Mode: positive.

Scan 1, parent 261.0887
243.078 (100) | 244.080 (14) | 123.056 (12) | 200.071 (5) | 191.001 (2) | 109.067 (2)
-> Ion formula probably C13H13N2O4+. Confidence 0.58. RT = 20 s.
Peak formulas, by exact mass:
  123.056 = C6H7N2O+ loss of C7H6O3
  200.071 = C12H10NO2+ loss of CH3NO2
  243.078 = C13H11N2O3+ loss of H2O

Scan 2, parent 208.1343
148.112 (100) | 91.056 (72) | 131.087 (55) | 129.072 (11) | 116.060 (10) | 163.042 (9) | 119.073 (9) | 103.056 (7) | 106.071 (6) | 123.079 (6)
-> Ion formula C12H18NO2+; adduct and structure open. Confidence 1.00. RT = 167 s.
Peak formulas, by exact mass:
  91.056 = C7H7+ loss of C5H11NO2
  103.056 = C8H7+ loss of C4H11NO2
  129.072 = C10H9+ loss of C2H9NO2
  131.087 = C10H11+ loss of C2H7NO2
  148.112 = C10H14N+ loss of C2H4O2

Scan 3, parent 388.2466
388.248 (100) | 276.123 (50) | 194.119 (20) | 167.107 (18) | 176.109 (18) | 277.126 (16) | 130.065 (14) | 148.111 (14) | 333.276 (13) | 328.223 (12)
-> Ion formula C21H35NNaO4+; adduct and structure open. Another ion of the same compound would help confirm this. Confidence 0.92. RT = 346 s.
Peak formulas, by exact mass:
  130.065 = C7H9NNa+
  148.111 = C8H15NNa+
  176.109 = C11H14NO+
  194.119 = C11H16NO2+ loss of C10H19NaO2
  276.123 = C13H19NNaO4+ loss of C8H16
  388.248 = C21H35NNaO4+ precursor

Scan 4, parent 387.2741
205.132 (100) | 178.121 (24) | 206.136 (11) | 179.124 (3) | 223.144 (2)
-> Ion formula C20H36N4NaO2+; adduct and structure open. Confidence 0.98. RT = 195 s.
Peak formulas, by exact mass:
  178.121 = C9H17NNaO+
  205.132 = C10H18N2NaO+ loss of C10H18N2O

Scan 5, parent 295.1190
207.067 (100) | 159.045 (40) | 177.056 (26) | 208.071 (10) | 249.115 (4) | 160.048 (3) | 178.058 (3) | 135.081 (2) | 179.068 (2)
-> C15H19O6+; most likely C15H18O6 as [M+H]+. No structure assigned. Confidence 0.98. RT = 222 s.
Possible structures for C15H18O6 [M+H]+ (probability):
  COc1c(C)c2c(c(O)c1CCC(C)C(=O)O)C(=O)OC2 0.50
  none of these 0.50
Peak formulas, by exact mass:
  159.045 = C10H7O2+ loss of C5H12O4
  177.056 = C10H9O3+ loss of C5H10O3
  207.067 = C11H11O4+ loss of C4H8O2
  249.115 = C14H17O4+ loss of CH2O2

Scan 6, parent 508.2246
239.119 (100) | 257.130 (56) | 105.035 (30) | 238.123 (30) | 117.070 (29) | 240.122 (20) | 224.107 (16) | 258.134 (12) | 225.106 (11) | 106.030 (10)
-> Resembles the [M+H]+ spectrum of Asperphenamate (O=C(NC(COC(=O)C(Cc1ccccc1)NC(=O)c1ccccc1)Cc1ccccc1)c1ccccc1, m/z 507.2278); the precursor differs by +N -CH. (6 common, 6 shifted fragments) Formula C31H29N3O4, [M+H]+. The scaffold is a hypothesis. RT = 266 s.
Peak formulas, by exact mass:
  105.035 = C7H5O+
  106.030 = C6H4NO+
  117.070 = C9H9+
  224.107 = C15H14NO+
  238.123 = C16H16NO+
  239.119 = C15H15N2O+
  257.130 = C15H17N2O2+

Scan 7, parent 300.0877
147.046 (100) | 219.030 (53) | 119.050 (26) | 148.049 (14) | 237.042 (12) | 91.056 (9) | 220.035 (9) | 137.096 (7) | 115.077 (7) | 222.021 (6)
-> C16H14NO5+; most likely C16H13NO5 as [M+H]+. No structure assigned. Confidence 0.94. RT = 199 s.
Possible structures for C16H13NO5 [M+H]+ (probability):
  Avenanthramide A, O=C(C=Cc1ccc(O)cc1)Nc1ccc(O)cc1C(=O)O 0.26
  O=C(C=Cc1ccc(O)cc1)Nc1cc(O)ccc1C(=O)O 0.08
  none of these 0.66
Peak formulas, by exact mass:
  91.056 = C7H7+
  119.050 = C8H7O+ loss of C8H7NO4
  147.046 = C9H7O2+ loss of C7H7NO3
  219.030 = C11H7O5+ loss of C5H7N

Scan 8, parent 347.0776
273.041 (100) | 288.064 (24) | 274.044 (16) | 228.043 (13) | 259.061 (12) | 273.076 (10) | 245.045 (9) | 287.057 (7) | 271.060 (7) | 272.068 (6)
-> C17H15O8+; most likely C17H14O8 as [M+H]+. No structure assigned. Confidence 0.95. RT = 216 s.
Possible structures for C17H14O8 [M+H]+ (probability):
  COC(=O)C1=CC(=O)C=C(OC)C12OC(=O)c1c(O)cc(C)cc1O2 0.14
  none of these 0.86
Peak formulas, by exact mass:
  245.045 = C13H9O5+ loss of C4H6O3
  259.061 = C14H11O5+ loss of C3H4O3
  271.060 = C15H11O5+ loss of C2H4O3
  273.041 = C14H9O6+ loss of C3H6O2
  273.076 = C15H13O5+ loss of C2H2O3
  287.057 = C15H11O6+ loss of C2H4O2

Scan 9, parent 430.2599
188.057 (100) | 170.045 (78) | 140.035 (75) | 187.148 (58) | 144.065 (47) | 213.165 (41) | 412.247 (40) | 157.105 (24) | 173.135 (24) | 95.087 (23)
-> C25H36NO5+; most likely C25H35NO5 as [M+H]+. No structure assigned. Confidence 0.93. RT = 262 s.
Possible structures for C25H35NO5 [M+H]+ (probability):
  CC1=CC2CC(C)CCC2C2(C)C(=C3C(=O)C(CO)N(C)C3=O)OC(C=CC(C)O)C12 0.14
  none of these 0.86
Peak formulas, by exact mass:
  95.087 = C7H11+
  140.035 = C6H6NO3+
  144.065 = C6H10NO3+
  170.045 = C7H8NO4+
  173.135 = C13H17+
  187.148 = C14H19+
  188.057 = C7H10NO5+
  213.165 = C16H21+

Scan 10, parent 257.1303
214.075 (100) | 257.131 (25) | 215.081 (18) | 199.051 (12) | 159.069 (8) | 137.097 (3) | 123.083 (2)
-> Ion formula C15H17N2O2+; adduct and structure open. Confidence 1.00. RT = 171 s.
Peak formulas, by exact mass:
  199.051 = C11H7N2O2+ loss of C4H10
  257.131 = C15H17N2O2+ precursor

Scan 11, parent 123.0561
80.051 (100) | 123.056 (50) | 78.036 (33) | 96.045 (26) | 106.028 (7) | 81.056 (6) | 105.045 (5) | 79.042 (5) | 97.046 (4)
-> Ion formula C6H7N2O+; adduct and structure open. Confidence 1.00. RT = 20 s.
Peak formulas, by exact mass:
  78.036 = C5H4N+ loss of CH3NO
  80.051 = C5H6N+ loss of HNCO
  96.045 = C5H6NO+ loss of HCN
  105.045 = C6H5N2+ loss of H2O
  123.056 = C6H7N2O+ precursor

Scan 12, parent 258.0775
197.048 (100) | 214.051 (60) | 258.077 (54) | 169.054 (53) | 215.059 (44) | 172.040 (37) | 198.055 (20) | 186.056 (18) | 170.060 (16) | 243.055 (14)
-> C14H12NO4+; most likely C14H11NO4 as [M+H]+. No structure assigned. Confidence 0.99. RT = 218 s.
Peak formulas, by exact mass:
  170.060 = C11H8NO+ loss of C3H4O3
  172.040 = C10H6NO2+ loss of C4H6O2
  186.056 = C11H8NO2+ loss of C3H4O2
  198.055 = C12H8NO2+ loss of C2H4O2
  214.051 = C12H8NO3+ loss of C2H4O
  258.077 = C14H12NO4+ precursor

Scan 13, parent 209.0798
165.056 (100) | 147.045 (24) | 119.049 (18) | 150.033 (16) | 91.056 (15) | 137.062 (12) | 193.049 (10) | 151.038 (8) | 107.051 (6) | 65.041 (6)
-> Unknown. RT = 64 s

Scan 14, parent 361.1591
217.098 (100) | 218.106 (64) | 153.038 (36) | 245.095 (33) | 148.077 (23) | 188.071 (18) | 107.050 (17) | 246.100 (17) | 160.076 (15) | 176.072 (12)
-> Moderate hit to Fusaperazine E, CSC1C(=O)N(C)C(=Cc2ccc(OCC=C(C)C)cc2)C(=O)N1C; C19H24N2O3S as [M+H]+. The formula is firmer than the structure. RT = 286 s.
Peak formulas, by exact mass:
  107.050 = C7H7O+
  148.077 = C9H10NO+
  153.038 = C8H9OS+
  160.076 = C10H10NO+
  176.072 = C10H10NO2+ loss of C9H15NOS
  188.071 = C11H10NO2+ loss of C8H15NOS
  217.098 = C12H13N2O2+ loss of C7H12OS
  245.095 = C13H13N2O3+ loss of C6H12S

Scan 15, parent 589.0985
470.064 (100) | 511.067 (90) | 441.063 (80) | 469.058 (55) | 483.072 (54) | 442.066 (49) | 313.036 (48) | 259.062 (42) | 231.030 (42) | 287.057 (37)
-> Ion formula C30H21O13+; adduct and structure open. Confidence 0.99. RT = 277 s.
Possible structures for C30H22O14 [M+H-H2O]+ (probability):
  Xanthoepocin 130120, COC12OC1(C13OC1(OC)C(=O)c1cc4cc(C)oc(=O)c4c(O)c1C3O)C(O)c1c(cc3cc(C)oc(=O)c3c1O)C2=O 0.30
  Diaporine, COC12OC1(C13OC1(OC)C(=O)c1cc4oc(C)cc(=O)c4c(O)c1C3O)C(O)c1c(cc3oc(C)cc(=O)c3c1O)C2=O 0.05
  none of these 0.65
Peak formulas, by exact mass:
  231.030 = C12H7O5+
  259.062 = C14H11O5+
  287.057 = C15H11O6+
  313.036 = C16H9O7+
  441.063 = C25H13O8+ loss of C5H8O5
  483.072 = C27H15O9+ loss of C3H6O4
  511.067 = C28H15O10+ loss of C2H6O3

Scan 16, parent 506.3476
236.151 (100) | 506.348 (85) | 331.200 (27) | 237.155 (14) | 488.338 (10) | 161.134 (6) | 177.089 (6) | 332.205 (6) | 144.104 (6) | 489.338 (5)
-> Level 3: LDGTS 19:5 | C29H47NO6 | [M+H]+. RT = 294 s.
Peak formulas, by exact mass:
  144.104 = C7H14NO2+
  161.134 = C12H17+
  236.151 = C10H22NO5+
  488.338 = C29H46NO5+ loss of H2O
  506.348 = C29H48NO6+ precursor

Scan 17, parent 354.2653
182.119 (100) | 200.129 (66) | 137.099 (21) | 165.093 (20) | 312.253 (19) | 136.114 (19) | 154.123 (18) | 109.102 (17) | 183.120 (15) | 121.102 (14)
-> Ion formula C20H36NO4+; adduct and structure open. Confidence 1.00. RT = 307 s.
Peak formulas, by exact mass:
  109.102 = C8H13+
  121.102 = C9H13+
  136.114 = C9H14N+
  154.123 = C9H16NO+
  165.093 = C10H13O2+ loss of C10H23NO2
  182.119 = C10H16NO2+ loss of C10H20O2
  200.129 = C10H18NO3+ loss of C10H18O

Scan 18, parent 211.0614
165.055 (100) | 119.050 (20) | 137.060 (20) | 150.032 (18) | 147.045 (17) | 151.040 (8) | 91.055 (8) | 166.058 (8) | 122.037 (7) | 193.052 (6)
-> C10H11O5+; most likely C10H10O5 as [M+H]+. No structure assigned. Confidence 0.99. RT = 72 s.
Peak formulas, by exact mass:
  91.055 = C7H7+ loss of C3H4O5
  119.050 = C8H7O+ loss of C2H4O4
  147.045 = C9H7O2+ loss of CH2O2 + H2O
  151.040 = C8H7O3+ loss of C2H4O2
  165.055 = C9H9O3+ loss of CH2O2
  193.052 = C10H9O4+ loss of H2O

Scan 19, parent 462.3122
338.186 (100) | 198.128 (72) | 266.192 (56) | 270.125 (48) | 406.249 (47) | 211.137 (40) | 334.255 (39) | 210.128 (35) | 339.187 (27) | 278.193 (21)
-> Neutral formula C29H39N3O2 ([M+H]+); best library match echinulin, SMILES C=CC(C)(C)c1[nH]c2c(CC=C(C)C)cc(CC=C(C)C)cc2c1CC1NC(=O)C(C)NC1=O. RT = 318 s.
Peak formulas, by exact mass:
  198.128 = C14H16N+
  210.128 = C15H16N+
  266.192 = C19H24N+ loss of C10H16N2O2
  270.125 = C15H16N3O2+ loss of C14H24
  278.193 = C20H24N+ loss of C9H16N2O2
  334.255 = C24H32N+ loss of C5H8N2O2
  338.186 = C20H24N3O2+ loss of C9H16
  406.249 = C25H32N3O2+ loss of C4H8

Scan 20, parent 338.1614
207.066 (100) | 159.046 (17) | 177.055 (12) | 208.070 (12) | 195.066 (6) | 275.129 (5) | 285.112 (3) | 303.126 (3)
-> Neutral formula C17H20O6 ([M+NH4]+); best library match mycophenolic acid, SMILES COc1c(C)c2c(c(O)c1CC=C(C)CCC(=O)O)C(=O)OC2. RT = 240 s.
Peak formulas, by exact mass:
  159.046 = C10H7O2+ loss of C7H17NO4
  177.055 = C10H9O3+ loss of C7H15NO3
  195.066 = C10H11O4+ (*c1c(O)c2c(c(C)c1OC)COC2=O)
  207.066 = C11H11O4+ (*Cc1c(O)c2c(c(C)c1OC)COC2=O)
  275.129 = C16H19O4+ (*CCC(C)=CCc1c(O)c2c(c(C)c1OC)COC2=O)
  285.112 = C17H17O4+ loss of 2 H2O + NH3

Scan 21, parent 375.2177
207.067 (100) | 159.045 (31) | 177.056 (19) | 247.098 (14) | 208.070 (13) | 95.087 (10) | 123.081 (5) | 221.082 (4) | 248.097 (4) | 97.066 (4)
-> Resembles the [M+H-H2O]+ spectrum of 10-(4-hydroxy-6-methoxy-7-methyl-3-oxo-1H-2-benzofuran-5-yl)-4,8-dimethyldeca-4,8-dienoic acid (COc1c(C)c2c(c(O)c1CC=C(C)CCC=C(C)CCC(=O)O)C(=O)OC2, m/z 371.1853); the precursor differs by +H4. (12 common, 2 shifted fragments) That gives C22H31O5+. Suggests four more hydrogens. The link is tentative. RT = 296 s.
Peak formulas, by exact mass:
  95.087 = C7H11+
  123.081 = C8H11O+
  159.045 = C10H7O2+
  177.056 = C10H9O3+ loss of C12H22O2
  207.067 = C11H11O4+ loss of C11H20O
  221.082 = C12H13O4+ loss of C10H18O
  247.098 = C14H15O4+ loss of C8H16O

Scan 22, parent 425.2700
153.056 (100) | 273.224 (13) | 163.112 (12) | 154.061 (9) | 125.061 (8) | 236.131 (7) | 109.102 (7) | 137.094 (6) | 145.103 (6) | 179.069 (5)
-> Ion formula C27H37O4+; adduct and structure open. Confidence 1.00. RT = 307 s.
Possible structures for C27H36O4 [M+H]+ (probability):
  Brevione B, CC1=CCC2C3(C)CCC(=O)C(C)(C)C3CCC2(C)C12Cc1c(c(C)c(C)oc1=O)O2 0.13
  CC1=CCC2C3(C)CCC(=O)CC(C)C3CCC2(C)C12Cc1c(c(C)c(C)oc1=O)O2 0.04
  none of these 0.83
Peak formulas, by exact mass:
  109.102 = C8H13+
  125.061 = C7H9O2+
  145.103 = C11H13+
  153.056 = C8H9O3+
  163.112 = C11H15O+
  273.224 = C19H29O+ loss of C8H8O3

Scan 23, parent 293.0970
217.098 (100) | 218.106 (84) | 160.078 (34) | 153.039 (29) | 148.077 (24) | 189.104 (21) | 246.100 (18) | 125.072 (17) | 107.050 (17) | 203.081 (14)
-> C14H17N2O3S+; most likely C14H16N2O3S as [M+H]+. No structure assigned. Confidence 0.98. RT = 206 s.
Possible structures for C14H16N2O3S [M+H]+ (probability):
  CSC1C(=O)N(C)C(=Cc2ccc(O)cc2)C(=O)N1C (in silico) 0.19
  none of these 0.81
Peak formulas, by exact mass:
  107.050 = C7H7O+ loss of C7H10N2O2S
  125.072 = C6H9N2O+ loss of C8H8O2S
  148.077 = C9H10NO+ loss of C5H7NO2S
  153.039 = C8H9OS+ loss of C6H8N2O2
  160.078 = C10H10NO+ loss of C4H7NO2S
  189.104 = C11H13N2O+ loss of C3H4O2S
  217.098 = C12H13N2O2+ loss of C2H4OS

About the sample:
Sample origin: Byssochlamys verrucosa
Instrument: impact HD
Preparation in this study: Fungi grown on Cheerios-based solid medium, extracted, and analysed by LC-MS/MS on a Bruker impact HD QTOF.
Material: fungal culture extract
Medium: Cheerios-based medium
Title: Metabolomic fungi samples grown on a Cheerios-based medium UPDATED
